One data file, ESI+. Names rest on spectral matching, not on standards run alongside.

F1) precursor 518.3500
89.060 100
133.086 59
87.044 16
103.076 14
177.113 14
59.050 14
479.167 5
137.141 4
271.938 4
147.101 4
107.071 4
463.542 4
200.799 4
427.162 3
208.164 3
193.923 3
Likely formula C23H48O11 ([M+NH4]+, ion C23H52NO11+). Class: Organooxygen compounds. RT = 2.4 min.
Peak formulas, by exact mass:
177.113: C8H17O4+
147.101: C7H15O3+
133.086: C6H13O3+
103.076: C5H11O2+
89.060: C4H9O2+
87.044: C4H7O2+
59.050: C3H7O+

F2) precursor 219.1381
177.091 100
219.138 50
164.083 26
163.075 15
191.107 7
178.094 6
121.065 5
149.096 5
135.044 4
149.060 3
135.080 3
Ion formula C14H19O2+; adduct and structure open. RT = 2.3 min.
Peak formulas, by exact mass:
219.138: C14H19O2+ (precursor)
191.107: C12H15O2+ loss of C2H4
177.091: C11H13O2+ loss of C3H6
164.083: C10H12O2+•
163.075: C10H11O2+ loss of C4H8
149.096: C10H13O+ loss of C4H6O
121.065: C8H9O+ loss of C6H10O

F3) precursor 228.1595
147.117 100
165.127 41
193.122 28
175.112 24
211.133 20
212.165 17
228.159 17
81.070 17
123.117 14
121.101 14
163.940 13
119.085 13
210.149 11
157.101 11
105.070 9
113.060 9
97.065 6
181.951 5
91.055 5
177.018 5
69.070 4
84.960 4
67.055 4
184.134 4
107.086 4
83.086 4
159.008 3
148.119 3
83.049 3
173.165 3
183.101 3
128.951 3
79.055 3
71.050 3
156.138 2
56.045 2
Ion formula C12H22NO3+; adduct and structure open. RT = 2.4 min.
Peak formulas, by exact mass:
228.159: C12H22NO3+ (precursor)
211.133: C12H19O3+ loss of NH3
210.149: C12H20NO2+ loss of H2O
193.122: C12H17O2+ loss of H2O + NH3
175.112: C12H15O+ loss of 2 H2O + NH3
165.127: C11H17O+ loss of CH5NO2
157.101: C12H13+ loss of H9NO3
147.117: C11H15+ loss of CH7NO3
123.117: C9H15+
121.101: C9H13+
119.085: C9H11+
113.060: C6H9O2+
105.070: C8H9+
97.065: C6H9O+
91.055: C7H7+
81.070: C6H9+
69.070: C5H9+
67.055: C5H7+

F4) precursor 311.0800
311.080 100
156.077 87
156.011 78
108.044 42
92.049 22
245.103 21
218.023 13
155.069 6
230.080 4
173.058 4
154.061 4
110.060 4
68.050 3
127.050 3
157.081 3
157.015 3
Sulfadimethoxine, C12H14N4O4S, [M+H]+, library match (level 2). SMILES N(c1cc(OC)nc(OC)n1)S(=O)(=O)c1ccc(N)cc1 Alternative with the same formula: Sulfadoxine (COc1ncnc(NS(=O)(=O)c2ccc(N)cc2)c1OC). (Benzene and substituted derivatives). RT = 2.6 min.
Peak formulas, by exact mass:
311.080: C12H15N4O4S+ (precursor)
245.103: C12H13N4O2+ loss of H2O2S
218.023: C6H8N3O4S+ loss of C6H7N
156.077: C6H10N3O2+
156.011: C6H6NO2S+
154.061: C6H8N3O2+
127.050: C5H7N2O2+
110.060: C6H8NO+
108.044: C6H6NO+
92.049: C6H6N+

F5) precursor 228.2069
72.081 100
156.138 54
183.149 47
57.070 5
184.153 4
Ion formula C12H26N3O+; adduct and structure open. RT = 2.5 min.
Peak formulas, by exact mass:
183.149: C10H19N2O+ loss of C2H7N
156.138: C9H18NO+ loss of C3H8N2
72.081: C4H10N+
57.070: C4H9+

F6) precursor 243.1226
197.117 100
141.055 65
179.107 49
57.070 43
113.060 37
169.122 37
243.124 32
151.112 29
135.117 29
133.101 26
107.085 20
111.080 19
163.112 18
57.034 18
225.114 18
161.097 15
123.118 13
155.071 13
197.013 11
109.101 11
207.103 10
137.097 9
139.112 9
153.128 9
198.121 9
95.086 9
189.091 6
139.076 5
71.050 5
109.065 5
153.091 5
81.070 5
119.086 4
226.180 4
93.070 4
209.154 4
Likely formula C12H18O5 ([M+H]+, ion C12H19O5+). RT = 2.7 min.
Peak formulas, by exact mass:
243.124: C12H19O5+ (precursor)
207.103: C12H15O3+ loss of 2 H2O
197.117: C11H17O3+ loss of CH2O2
189.091: C12H13O2+ loss of 3 H2O
179.107: C11H15O2+ loss of CH2O2 + H2O
169.122: C10H17O2+ loss of C2H2O3
163.112: C11H15O+ loss of CH4O4
161.097: C11H13O+ loss of CH6O4
155.071: C8H11O3+ loss of C4H8O2
153.128: C10H17O+ loss of C2H2O4
153.091: C9H13O2+ loss of C3H6O3
151.112: C10H15O+ loss of C2H4O4
141.055: C7H9O3+
139.112: C9H15O+
139.076: C8H11O2+
137.097: C9H13O+
135.117: C10H15+
133.101: C10H13+
123.118: C9H15+
119.086: C9H11+
113.060: C6H9O2+
111.080: C7H11O+
109.101: C8H13+
109.065: C7H9O+
107.085: C8H11+
95.086: C7H11+
93.070: C7H9+
81.070: C6H9+
71.050: C4H7O+
57.070: C4H9+
57.034: C3H5O+

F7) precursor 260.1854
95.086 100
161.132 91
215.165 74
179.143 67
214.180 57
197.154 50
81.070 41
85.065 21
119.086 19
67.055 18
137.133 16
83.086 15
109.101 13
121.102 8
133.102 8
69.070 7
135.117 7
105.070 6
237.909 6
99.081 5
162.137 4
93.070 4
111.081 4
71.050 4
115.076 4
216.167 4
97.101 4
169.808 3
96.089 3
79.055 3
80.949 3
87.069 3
Ion formula C13H26NO4+; adduct and structure open. RT = 2.6 min.
Peak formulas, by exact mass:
215.165: C12H23O3+ loss of CH3NO
214.180: C12H24NO2+ loss of CH2O2
197.154: C12H21O2+ loss of CH5NO2
179.143: C12H19O+ loss of CH7NO3
161.132: C12H17+ loss of CH9NO4
137.133: C10H17+
135.117: C10H15+
133.102: C10H13+
121.102: C9H13+
119.086: C9H11+
111.081: C7H11O+
109.101: C8H13+
105.070: C8H9+
99.081: C6H11O+
95.086: C7H11+
93.070: C7H9+
85.065: C5H9O+
83.086: C6H11+
81.070: C6H9+
71.050: C4H7O+
69.070: C5H9+
67.055: C5H7+

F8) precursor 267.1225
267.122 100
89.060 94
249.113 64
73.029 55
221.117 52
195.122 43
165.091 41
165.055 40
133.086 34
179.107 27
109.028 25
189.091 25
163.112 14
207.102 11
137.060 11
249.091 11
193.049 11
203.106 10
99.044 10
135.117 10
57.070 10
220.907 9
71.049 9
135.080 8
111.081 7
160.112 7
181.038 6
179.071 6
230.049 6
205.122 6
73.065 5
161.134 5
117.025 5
Ion formula C14H19O5+; adduct and structure open. RT = 2.3 min.
Peak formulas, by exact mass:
267.122: C14H19O5+ (precursor)
249.113: C14H17O4+ loss of H2O
221.117: C13H17O3+ loss of CH2O2
207.102: C12H15O3+ loss of C2H4O2
205.122: C13H17O2+ loss of CH2O3
203.106: C13H15O2+ loss of CH2O2 + H2O
193.049: C10H9O4+ loss of C4H10O
189.091: C12H13O2+ loss of C2H6O3
179.107: C11H15O2+ loss of C3H4O3
165.091: C10H13O2+
165.055: C9H9O3+
163.112: C11H15O+
137.060: C8H9O2+
135.117: C10H15+
135.080: C9H11O+
133.086: C6H13O3+
111.081: C7H11O+
109.028: C6H5O2+
99.044: C5H7O2+
89.060: C4H9O2+
73.065: C4H9O+
73.029: C3H5O2+
71.049: C4H7O+
57.070: C4H9+

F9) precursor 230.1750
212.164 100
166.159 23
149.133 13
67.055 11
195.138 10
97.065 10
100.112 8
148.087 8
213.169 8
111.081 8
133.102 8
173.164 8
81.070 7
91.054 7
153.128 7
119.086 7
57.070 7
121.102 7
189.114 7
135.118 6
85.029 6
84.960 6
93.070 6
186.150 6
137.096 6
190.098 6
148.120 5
Ion formula C12H24NO3+; adduct and structure open. RT = 2.4 min.
Peak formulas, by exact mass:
212.164: C12H22NO2+ loss of H2O
195.138: C12H19O2+ loss of H2O + NH3
186.150: C10H20NO2+ loss of C2H4O
166.159: C11H20N+ loss of CH2O2 + H2O
153.128: C10H17O+ loss of C2H7NO2
149.133: C11H17+ loss of CH7NO3
137.096: C9H13O+ loss of C3H11NO2
135.118: C10H15+ loss of C2H9NO3
133.102: C10H13+ loss of C2H11NO3
121.102: C9H13+
119.086: C9H11+
111.081: C7H11O+
100.112: C6H14N+
97.065: C6H9O+
93.070: C7H9+
91.054: C7H7+
85.029: C4H5O2+
81.070: C6H9+
67.055: C5H7+
57.070: C4H9+

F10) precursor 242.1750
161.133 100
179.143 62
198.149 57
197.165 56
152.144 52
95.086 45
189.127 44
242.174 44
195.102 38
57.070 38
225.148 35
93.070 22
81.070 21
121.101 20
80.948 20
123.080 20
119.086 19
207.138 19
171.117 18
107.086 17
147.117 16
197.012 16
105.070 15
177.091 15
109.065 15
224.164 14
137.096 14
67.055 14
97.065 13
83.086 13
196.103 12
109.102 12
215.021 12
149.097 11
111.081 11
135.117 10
Ion formula C13H24NO3+; adduct and structure open. RT = 2.7 min.
Peak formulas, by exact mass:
242.174: C13H24NO3+ (precursor)
225.148: C13H21O3+ loss of NH3
224.164: C13H22NO2+ loss of H2O
207.138: C13H19O2+ loss of H2O + NH3
198.149: C11H20NO2+ loss of C2H4O
189.127: C13H17O+ loss of 2 H2O + NH3
179.143: C12H19O+ loss of CH5NO2
171.117: C13H15+ loss of H9NO3
161.133: C12H17+ loss of CH7NO3
152.144: C10H18N+ loss of C3H6O3
149.097: C10H13O+ loss of C3H11NO2
147.117: C11H15+ loss of C2H9NO3
137.096: C9H13O+
135.117: C10H15+
123.080: C8H11O+
121.101: C9H13+
119.086: C9H11+
111.081: C7H11O+
109.102: C8H13+
109.065: C7H9O+
107.086: C8H11+
105.070: C8H9+
97.065: C6H9O+
95.086: C7H11+
93.070: C7H9+
83.086: C6H11+
81.070: C6H9+
67.055: C5H7+
57.070: C4H9+

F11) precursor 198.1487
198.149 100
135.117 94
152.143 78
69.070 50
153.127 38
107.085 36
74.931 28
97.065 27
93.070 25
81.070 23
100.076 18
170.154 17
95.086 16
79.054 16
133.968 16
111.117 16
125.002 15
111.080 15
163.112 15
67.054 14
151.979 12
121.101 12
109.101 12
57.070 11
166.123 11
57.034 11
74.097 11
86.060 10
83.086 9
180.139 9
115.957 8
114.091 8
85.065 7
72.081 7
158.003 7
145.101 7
Ion formula C11H20NO2+; adduct and structure open. RT = 2.5 min.
Peak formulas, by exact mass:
198.149: C11H20NO2+ (precursor)
180.139: C11H18NO+ loss of H2O
170.154: C10H20NO+ loss of CO
166.123: C10H16NO+ loss of CH4O
163.112: C11H15O+ loss of H2O + NH3
153.127: C10H17O+ loss of CH3NO
152.143: C10H18N+ loss of CH2O2
145.101: C11H13+ loss of 2 H2O + NH3
135.117: C10H15+ loss of CH5NO2
121.101: C9H13+ loss of C2H7NO2
114.091: C6H12NO+ loss of C5H8O
111.117: C8H15+ loss of C3H5NO2
111.080: C7H11O+ loss of C4H9NO
109.101: C8H13+ loss of C3H7NO2
107.085: C8H11+ loss of C3H9NO2
100.076: C5H10NO+ loss of C6H10O
97.065: C6H9O+
95.086: C7H11+
93.070: C7H9+
86.060: C4H8NO+
85.065: C5H9O+
83.086: C6H11+
81.070: C6H9+
79.054: C6H7+
74.097: C4H12N+
72.081: C4H10N+
69.070: C5H9+
67.054: C5H7+
57.070: C4H9+
57.034: C3H5O+

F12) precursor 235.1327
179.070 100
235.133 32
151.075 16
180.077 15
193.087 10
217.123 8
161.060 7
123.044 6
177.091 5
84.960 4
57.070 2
Ion formula C14H19O3+; adduct and structure open. RT = 2.4 min.
Peak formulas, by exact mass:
235.133: C14H19O3+ (precursor)
217.123: C14H17O2+ loss of H2O
193.087: C11H13O3+ loss of C3H6
179.070: C10H11O3+ loss of C4H8
177.091: C11H13O2+ loss of C3H6O
161.060: C10H9O2+ loss of C4H10O
151.075: C9H11O2+ loss of C5H8O
123.044: C7H7O2+

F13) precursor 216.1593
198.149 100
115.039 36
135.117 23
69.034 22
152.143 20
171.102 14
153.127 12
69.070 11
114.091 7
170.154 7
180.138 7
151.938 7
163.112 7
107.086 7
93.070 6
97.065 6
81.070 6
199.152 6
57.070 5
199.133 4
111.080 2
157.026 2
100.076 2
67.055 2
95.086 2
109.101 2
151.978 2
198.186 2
Likely formula C11H21NO3 ([M+H]+, ion C11H22NO3+). RT = 2.5 min.
Peak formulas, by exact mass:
199.133: C11H19O3+ loss of NH3
198.149: C11H20NO2+ loss of H2O
180.138: C11H18NO+ loss of 2 H2O
171.102: C9H15O3+ loss of C2H7N
170.154: C10H20NO+ loss of CH2O2
163.112: C11H15O+ loss of 2 H2O + NH3
153.127: C10H17O+ loss of CH5NO2
152.143: C10H18N+ loss of CH2O2 + H2O
135.117: C10H15+ loss of CH7NO3
115.039: C5H7O3+
114.091: C6H12NO+
107.086: C8H11+
97.065: C6H9O+
93.070: C7H9+
81.070: C6H9+
69.070: C5H9+
69.034: C4H5O+
57.070: C4H9+
Chance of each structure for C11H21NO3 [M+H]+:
11-amino-11-oxoundecanoic acid, NC(=O)CCCCCCCCCC(=O)O (in silico) 0.19
11-amino-2-oxoundecanoic acid, NCCCCCCCCCC(=O)C(=O)O 0.03
none of these 0.78

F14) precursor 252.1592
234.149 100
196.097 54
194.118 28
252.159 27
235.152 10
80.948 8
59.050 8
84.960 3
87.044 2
Ion formula C14H22NO3+; adduct and structure open. RT = 2.2 min.
Peak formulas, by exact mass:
252.159: C14H22NO3+ (precursor)
234.149: C14H20NO2+ loss of H2O
196.097: C10H14NO3+ loss of C4H8
194.118: C11H16NO2+ loss of C3H6O
59.050: C3H7O+

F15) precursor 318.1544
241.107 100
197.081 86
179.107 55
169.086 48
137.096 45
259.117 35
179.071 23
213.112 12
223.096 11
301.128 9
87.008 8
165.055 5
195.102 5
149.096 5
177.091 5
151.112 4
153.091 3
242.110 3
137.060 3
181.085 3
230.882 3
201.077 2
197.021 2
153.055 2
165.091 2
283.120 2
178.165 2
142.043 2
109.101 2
Likely formula C14H20O7 ([M+NH4]+, ion C14H24NO7+). RT = 2.7 min.
Peak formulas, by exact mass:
301.128: C14H21O7+ loss of NH3
259.117: C12H19O6+ loss of C2H5NO
241.107: C12H17O5+ loss of C2H7NO2
223.096: C12H15O4+ loss of C2H9NO3
213.112: C11H17O4+
197.081: C10H13O4+
195.102: C11H15O3+
179.107: C11H15O2+
177.091: C11H13O2+
169.086: C9H13O3+
165.055: C9H9O3+
149.096: C10H13O+
137.096: C9H13O+
87.008: C3H3O3+

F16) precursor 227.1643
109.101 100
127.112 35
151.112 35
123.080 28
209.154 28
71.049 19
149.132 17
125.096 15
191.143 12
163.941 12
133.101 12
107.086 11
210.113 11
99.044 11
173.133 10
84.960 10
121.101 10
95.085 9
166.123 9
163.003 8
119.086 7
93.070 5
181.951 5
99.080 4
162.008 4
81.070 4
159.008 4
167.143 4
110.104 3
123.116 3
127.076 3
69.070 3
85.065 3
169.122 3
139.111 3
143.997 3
Ion formula C13H23O3+; adduct and structure open. RT = 2.2 min.
Peak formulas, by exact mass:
209.154: C13H21O2+ loss of H2O
191.143: C13H19O+ loss of 2 H2O
173.133: C13H17+ loss of 3 H2O
151.112: C10H15O+ loss of C3H8O2
149.132: C11H17+ loss of C2H6O3
133.101: C10H13+ loss of C3H10O3
127.112: C8H15O+
125.096: C8H13O+
123.080: C8H11O+
121.101: C9H13+
119.086: C9H11+
109.101: C8H13+
107.086: C8H11+
99.080: C6H11O+
99.044: C5H7O2+
95.085: C7H11+
93.070: C7H9+
81.070: C6H9+
71.049: C4H7O+

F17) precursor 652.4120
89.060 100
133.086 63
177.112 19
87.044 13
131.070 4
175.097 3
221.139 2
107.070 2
C28H58O15, [M+NH4]+: HO-PEG14-OH or an isomer (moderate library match). OCCOCCOCCOCCOCCOCCOCCOCCOCCOCCOCCOCCOCCOCCO. RT = 2.2 min.
Peak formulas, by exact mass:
221.139: C10H21O5+
177.112: C8H17O4+
175.097: C8H15O4+
133.086: C6H13O3+
131.070: C6H11O3+
89.060: C4H9O2+
87.044: C4H7O2+

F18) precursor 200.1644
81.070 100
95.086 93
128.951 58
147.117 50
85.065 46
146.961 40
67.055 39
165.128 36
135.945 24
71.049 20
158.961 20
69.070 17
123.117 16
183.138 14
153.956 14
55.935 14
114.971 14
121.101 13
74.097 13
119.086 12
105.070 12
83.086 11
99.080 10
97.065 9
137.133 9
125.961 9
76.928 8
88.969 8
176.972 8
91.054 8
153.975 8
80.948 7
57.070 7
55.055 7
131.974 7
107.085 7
Ion formula C11H22NO2+; adduct and structure open. RT = 2.7 min.
Peak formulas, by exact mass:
183.138: C11H19O2+ loss of NH3
165.128: C11H17O+ loss of H2O + NH3
147.117: C11H15+ loss of 2 H2O + NH3
137.133: C10H17+ loss of CH5NO2
123.117: C9H15+ loss of C2H7NO2
121.101: C9H13+ loss of C2H9NO2
119.086: C9H11+ loss of C2H11NO2
107.085: C8H11+ loss of C3H11NO2
105.070: C8H9+ loss of C3H13NO2
99.080: C6H11O+
97.065: C6H9O+
95.086: C7H11+
91.054: C7H7+
85.065: C5H9O+
83.086: C6H11+
81.070: C6H9+
71.049: C4H7O+
69.070: C5H9+
67.055: C5H7+
57.070: C4H9+
55.055: C4H7+

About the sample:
Source given for the study: environmental samples
Instrument: Q Exactive
Preparation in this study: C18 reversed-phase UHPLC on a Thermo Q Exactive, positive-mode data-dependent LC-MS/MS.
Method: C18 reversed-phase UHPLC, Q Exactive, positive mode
Data set: EMP 500 Metabolomics
Tags: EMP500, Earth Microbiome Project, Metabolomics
